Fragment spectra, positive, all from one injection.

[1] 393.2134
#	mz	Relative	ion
1	84.0810	8	C5H10N+
2	86.0958	5	C5H12N+
3	103.0537	8	C8H7+
4	120.0803	100	C8H10N+
5	121.0841	4
6	129.1014	14	C6H13N2O+
7	130.0647	12	C9H8N+
8	130.0851	11	C6H12NO2+
9	140.0689	4
10	147.1137	8
11	165.1011	6	C9H13N2O+
12	172.0751	4	C11H10NO+
13	175.0864	18	C10H11N2O+
14	187.1445	12	C9H19N2O2+
15	200.0713	5
16	212.1026	4	C9H14N3O3+
17	215.1379	5	C10H19N2O3+
18	217.0969	9	C12H13N2O2+
19	234.1221	17	C12H16N3O2+
20	271.1425	6	C16H19N2O2+
21	294.1820	11
22	359.1764	4
-> Ion C19H29N4O5+, likely [M+H]+ of C19H28N4O5; structure open. Eluted at 3.5 min.

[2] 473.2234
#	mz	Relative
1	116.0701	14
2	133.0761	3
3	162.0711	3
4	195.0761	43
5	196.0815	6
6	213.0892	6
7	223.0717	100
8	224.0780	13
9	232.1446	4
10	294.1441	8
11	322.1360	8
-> No confident match or formula. Eluted at 2.2 min.

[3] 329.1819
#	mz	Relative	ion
1	70.0653	19	C4H8N+
2	72.0813	62	C4H10N+
3	84.0443	28	C4H6NO+
4	84.0807	27	C5H10N+
5	101.0708	49	C4H9N2O+
6	110.0682	11
7	116.0698	12	C5H10NO2+
8	129.1011	35	C6H13N2O+
9	130.0872	21
10	141.0669	28
11	147.1113	54
12	149.0601	36	C9H9O2+
13	159.0762	100	C6H11N2O3+
14	169.0957	17
15	181.0995	16
16	187.0715	28	C7H11N2O4+
17	187.1080	12	C8H15N2O3+
18	204.1000	11
19	226.1540	13	C11H20N3O2+
20	244.1650	79	C11H22N3O3+ (C3H3NO2 lost)
21	245.1641	13
22	310.1723	17
-> The ion is C14H25N4O5+. Eluted at 0.5 min.

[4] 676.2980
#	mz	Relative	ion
1	120.0801	100	C8H10N+
2	166.0864	29	C9H12NO2+
3	185.1643	17	C10H21N2O+
4	186.0918	15	C12H12NO+
5	207.1120	99	C11H15N2O2+
6	235.1083	49	C12H15N2O3+
7	249.1196	57	C8H17N4O5+
8	252.1364	17
9	255.0658	73
10	258.1104	16
11	277.1196	81	C17H15N3O+•
12	278.1192	15
13	300.1357	15
14	313.1523	39
15	346.1398	36	C17H20N3O5+
16	349.1787	13	C23H25O3+
17	353.2490	19
18	364.1538	55
19	424.3045	49
20	465.2165	16	C30H29N2O3+
21	630.2948	13
22	674.3584	59
-> Ion C35H42N5O9+, likely [M+H]+ of C35H41N5O9; structure open. Eluted at 4.1 min.
Ranked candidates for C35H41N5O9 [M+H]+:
  NC(Cc1ccccc1)C(=O)NC(CCC(=O)O)C(=O)NC(CO)C(=O)NC(Cc1ccccc1)C(=O)NC(Cc1ccccc1)C(=O)O (in silico) (0.13)
  NC(CCC(=O)O)C(=O)NC(Cc1ccccc1)C(=O)NC(CO)C(=O)NC(Cc1ccccc1)C(=O)NC(Cc1ccccc1)C(=O)O (in silico) (0.05)
  none of these (0.82)

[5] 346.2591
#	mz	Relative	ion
1	69.0691	6	C5H9+
2	81.0703	6	C6H9+
3	83.0856	10	C6H11+
4	84.0808	6	C5H10N+
5	84.9580	3
6	85.0288	100	C4H5O2+
7	86.0330	7
8	129.0814	3
9	143.1431	24	C9H19O+
10	144.1009	36	C7H14NO2+
11	145.0491	28	C6H9O4+
12	145.1048	6
13	153.0018	3
14	204.1230	11	C9H18NO4+
15	237.0837	4
16	346.2588	55	precursor
-> acylcarnitine; CAR 11:0;O; C18H35NO5; [M+H]+. Only the carbons, unsaturation and extra oxygens of the chain are known. Eluted at 4.5 min.

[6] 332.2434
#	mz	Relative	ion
1	84.0793	5
2	85.0284	100	C4H5O2+
3	103.0379	4
4	105.0320	11
5	135.1155	10
6	144.0989	4
7	145.0492	10	C6H9O4+
8	149.0586	30	C9H9O2+
9	150.0618	4
10	153.1293	4
11	171.0143	4
12	255.1620	8
13	265.0766	4
14	332.2436	45	precursor
-> The ion is C17H34NO5+. Another ion of the same compound would help confirm this. Eluted at 4.4 min.

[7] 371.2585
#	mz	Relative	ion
1	107.0858	20	C8H11+
2	109.1018	18	C8H13+
3	121.1004	23	C9H13+
4	131.0864	19
5	133.0999	26
6	145.1006	32	C11H13+
7	147.1136	17
8	157.1005	19	C12H13+
9	159.1174	34	C12H15+
10	161.1325	22	C12H17+
11	169.1022	17
12	187.1488	18
13	199.1477	27	C15H19+
14	201.1620	33
15	213.1638	21	C16H21+
16	215.1792	58	C16H23+
17	225.1657	17
18	227.1447	20
19	309.2581	100	C23H33+ (CH2O3 lost)
20	337.2559	27
21	353.2478	34	C24H33O2+ (H2O lost)
22	355.2642	57
-> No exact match. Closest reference: 12-Ketolithocholic acid, CC(CCC(=O)O)C1CCC2C3CCC4CC(O)CCC4(C)C3CC(=O)C12C ([M+H-2H2O]+ 355.2632), shifted by +15.9949 (+O). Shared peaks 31, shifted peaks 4. Ion formula C24H35O3+. Likely change: an extra oxygen (hydroxylated or oxidized form). The link is tentative. Eluted at 5.1 min.

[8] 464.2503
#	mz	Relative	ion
1	84.0435	13	C4H6NO+
2	86.0957	100	C5H12N+
3	101.0709	11	C4H9N2O+
4	116.0693	17
5	120.0807	73	C8H10N+
6	131.1174	99	C6H15N2O+
7	141.0645	12
8	158.0935	11
9	166.0858	76	C9H12NO2+
10	167.0861	11	C13H11+
11	168.0780	19	C9H12O3+•
12	169.0605	20	C7H9N2O3+
13	179.0417	9
14	186.0885	10
15	208.0967	43	C11H14NO3+
16	214.1557	24
17	223.1087	16	C14H13N3+•
18	224.1101	11
19	225.1237	25	C11H17N2O3+
20	226.1249	9
21	242.1478	38
22	333.1531	24
-> Ion C22H34N5O6+, likely [M+H]+ of C22H33N5O6; structure open. Class: Polypeptides. Eluted at 3.2 min.
Ranked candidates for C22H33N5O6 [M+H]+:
  CC(C)CC(N)C(=O)NC(CCC(N)=O)C(=O)NCC(=O)NC(Cc1ccccc1)C(=O)O (in silico) (0.19)
  none of these (0.81)

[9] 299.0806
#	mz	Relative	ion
1	61.0113	9
2	75.0265	32	C3H7S+
3	84.0816	5
4	97.0290	26	C5H5O2+
5	103.0210	14	C4H7OS+
6	110.0718	4
7	115.0398	4
8	119.0343	4
9	127.0196	3
10	129.1016	4
11	136.0611	5
12	137.0459	100	C5H5N4O+ (piece *n1cnc2c(=O)nc[nH]c21)
13	138.0464	7
14	145.0319	62	C6H9O2S+
15	147.0246	4
16	152.0456	4
17	163.0415	45	C6H11O3S+ (piece *C1OC(CSC)C(O)C1O)
18	164.0464	5
19	252.1694	3
-> 5'-Methylthioinosine, C11H14N4O4S, [M+H]+, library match (level 2). SMILES CSCC1OC(n2cnc3c(=O)nc[nH]c32)C(O)C1O A positional isomer or stereoisomer could give the same spectrum. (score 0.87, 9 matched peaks). Eluted at 2.5 min.

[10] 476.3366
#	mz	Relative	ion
1	102.0546	16	C4H8NO2+
2	121.1005	15	C9H13+
3	133.1006	14	C10H13+
4	135.1156	21	C10H15+
5	147.1178	21
6	159.1178	14
7	161.1323	28	C12H17+
8	184.0975	16
9	199.1467	14	C15H19+
10	201.1649	19
11	211.1476	26	C16H19+
12	213.1630	18	C16H21+
13	215.1788	37	C16H23+
14	225.1616	21
15	229.1577	32	C16H21O+
16	257.1907	18	C18H25O+
17	321.2585	52
18	322.2610	22
19	339.2684	99	C24H35O+
20	340.2717	27
21	440.3160	100	C28H42NO3+ (2 H2O lost)
22	441.3183	40
-> The ion is C28H46NO5+. Eluted at 5.9 min.

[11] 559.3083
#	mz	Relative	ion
1	86.0967	12	C5H12N+
2	116.0702	4	C5H10NO2+
3	120.0803	4	C8H10N+
4	141.1013	5	C7H13N2O+
5	155.1172	10	C8H15N2O+
6	183.1121	5	C9H15N2O2+
7	200.1389	100	C9H18N3O2+
8	201.0863	12	C8H13N2O4+
9	201.1227	5	C9H17N2O3+
10	201.1415	8
11	209.0873	4	C5H13N4O5+
12	209.1663	4
13	213.1236	27	C10H17N2O3+
14	214.1268	5
15	215.1381	15	C10H19N2O3+
16	227.1007	7
17	228.1332	43	C10H18N3O3+
18	243.1341	19
19	263.1410	3
20	324.1954	4	C21H26NO2+
21	332.1782	7	C9H26N5O8+
22	341.2190	13
-> Ion C24H43N6O9+, likely [M+H]+ of C24H42N6O9; structure open. Eluted at 3.3 min.

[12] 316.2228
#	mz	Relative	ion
1	84.0809	5	C5H10N+
2	86.0963	100	C5H12N+
3	87.0988	5
4	105.0340	16	C7H5O+
5	120.0813	8	C8H10N+
6	129.1001	5
7	132.1024	4	C6H14NO2+
8	136.0744	5	C8H10NO+
9	139.1237	5
10	149.0342	4	C7H5N2O2+
11	149.0588	31	C9H9O2+
12	150.0626	5
13	157.1339	63	C8H17N2O+
14	163.1118	4
15	171.0763	4
16	188.0693	9
17	245.1823	5
18	255.0880	4
19	314.1981	5
-> Ion C15H30N3O4+, likely [M+H]+ of C15H29N3O4; structure open. Eluted at 3.2 min.
Ranked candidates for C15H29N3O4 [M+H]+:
  Ala-Leu-Leu, CC(C)CC(NC(=O)C(CC(C)C)NC(=O)C(C)N)C(=O)O (0.12)
  Ala-Leu-Ile, CCC(C)C(NC(=O)C(CC(C)C)NC(=O)C(C)N)C(=O)O (0.05)
  Ala-Ile-Ile, CCC(C)C(NC(=O)C(NC(=O)C(C)N)C(C)CC)C(=O)O (0.04)
  Ala-Ile-Leu, CCC(C)C(NC(=O)C(C)N)C(=O)NC(CC(C)C)C(=O)O (0.04)
  none of these (0.75)

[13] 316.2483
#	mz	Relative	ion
1	85.0282	100	C4H5O2+
2	86.0307	5
3	144.1016	16	C7H14NO2+
4	149.0591	6
5	155.1422	8	C10H19O+
6	257.1737	12	C14H25O4+ (C3H9N lost)
7	316.2474	26	precursor
-> C17H33NO4, seen as [M+H]+: CAR 10:0. Branching and the place of the chain on the backbone are not determined. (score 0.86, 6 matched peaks). Eluted at 5.0 min.

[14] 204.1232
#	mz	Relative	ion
1	70.0662	10
2	84.0438	27	C4H6NO+
3	84.0806	81	C5H10N+
4	84.9566	5
5	85.0283	100	C4H5O2+
6	94.0654	10	C6H8N+
7	98.9730	19
8	100.0743	8
9	103.0546	6	C8H7+
10	110.0592	10	C6H8NO+ (C3H10O3 lost)
11	114.0529	18
12	114.0917	8	C6H12NO+ (C3H6O3 lost)
13	124.0780	6
14	129.0784	9
15	129.1033	12
16	130.0647	14
17	130.0865	23	C6H12NO2+ (C3H6O2 lost)
18	140.0717	11
19	142.0511	11
20	144.1015	12	C7H14NO2+ (C2H4O2 lost)
21	158.1284	41
22	186.0743	9
-> The ion is C9H18NO4+. Eluted at 0.3 min.

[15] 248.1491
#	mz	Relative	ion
1	84.0813	5	C5H10N+
2	85.0285	100	C4H5O2+
3	86.0315	3
4	103.0387	12	C4H7O3+
5	144.1023	11	C7H14NO2+
6	145.0496	5	C6H9O4+
7	156.9792	3
8	189.0757	7	C8H13O5+ (C3H9N lost)
9	248.1516	15
-> Fragments are those of a acylcarnitine. Mass fits CAR 4:0;O, C11H21NO5, as [M+H]+. The places of the oxygens and of any double bond are not determined. Eluted at 0.4 min.

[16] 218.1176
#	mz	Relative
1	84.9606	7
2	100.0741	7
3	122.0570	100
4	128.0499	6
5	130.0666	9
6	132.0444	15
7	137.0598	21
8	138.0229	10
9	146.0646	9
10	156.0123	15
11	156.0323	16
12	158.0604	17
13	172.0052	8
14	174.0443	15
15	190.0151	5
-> Unknown. Eluted at 0.7 min.

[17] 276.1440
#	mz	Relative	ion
1	70.0291	4
2	95.0487	6	C6H7O+
3	98.0232	39	C4H4NO2+
4	100.0394	4
5	113.0604	5	C6H9O2+
6	116.0345	8	C4H6NO3+
7	120.0818	4
8	124.0749	34	C7H10NO+
9	125.0764	3
10	142.0857	38	C7H12NO2+
11	143.0883	4
12	166.0847	3
13	184.0963	25	C9H14NO3+ (C3H8O3 lost)
14	185.0985	3
15	202.1069	100	C9H16NO4+ (C3H6O2 lost)
16	203.1111	9
17	220.1163	4
-> Ion C12H22NO6+, likely [M+H]+ of C12H21NO6; structure open. Eluted at 3.5 min.
Ranked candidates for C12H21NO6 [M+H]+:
  CCC(=O)OCC(C)(C)C(O)C(=O)NCCC(=O)O (in silico) (0.20)
  CCC(=O)OC(=O)CCNC(=O)C(O)C(C)(C)CO (0.05)
  none of these (0.75)

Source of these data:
Organism or sample type: Acinonyx jubatus
Instrument: maXis
Sample metadata: treatment: Special Beef diet; health: unhealthy (liver necrosis syndrome or other condition); material: feces
Dataset: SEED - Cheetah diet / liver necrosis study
Tags: cheetah, liver, diet, food, fecal
MassIVE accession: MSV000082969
